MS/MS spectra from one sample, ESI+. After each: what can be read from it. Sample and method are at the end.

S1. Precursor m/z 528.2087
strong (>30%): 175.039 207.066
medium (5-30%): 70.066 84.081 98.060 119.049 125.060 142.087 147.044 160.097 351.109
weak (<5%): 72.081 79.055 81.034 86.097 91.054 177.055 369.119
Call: The ion is C24H34NO12+. Estimated probability 0.94. Retention time: 7.8 min.

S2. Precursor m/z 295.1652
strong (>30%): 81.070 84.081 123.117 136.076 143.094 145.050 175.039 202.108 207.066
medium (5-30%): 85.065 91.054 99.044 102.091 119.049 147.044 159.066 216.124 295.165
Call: Best ion formula, uncertain: C15H23N2O4+. Estimated probability 0.70. Retention time: 7.7 min.

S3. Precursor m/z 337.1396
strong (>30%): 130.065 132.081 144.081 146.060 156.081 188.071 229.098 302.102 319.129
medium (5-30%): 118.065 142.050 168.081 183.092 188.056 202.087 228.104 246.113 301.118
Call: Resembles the [M+H]+ spectrum of 1-beta-D-Glucopyranosyl-L-tryptophan (NC(Cc1cn(C2OC(CO)C(O)C(O)C2O)c2ccccc12)C(=O)O, m/z 367.1500); the precursor differs by -CH2O. Formula C16H20N2O6, [M+H]+. The scaffold is a hypothesis. Retention time: 7.7 min.

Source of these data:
Sample origin: Solanum lycopersicum
Acquired on: Q Exactive
Study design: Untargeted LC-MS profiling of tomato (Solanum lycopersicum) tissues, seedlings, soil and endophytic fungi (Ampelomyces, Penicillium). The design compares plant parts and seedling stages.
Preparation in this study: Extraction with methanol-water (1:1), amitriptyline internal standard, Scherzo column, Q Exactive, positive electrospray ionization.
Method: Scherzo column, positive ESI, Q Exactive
Extract: methanol-water (1:1)
Material: Roots
Study: Tomato Endophyte Positive Mode
MassIVE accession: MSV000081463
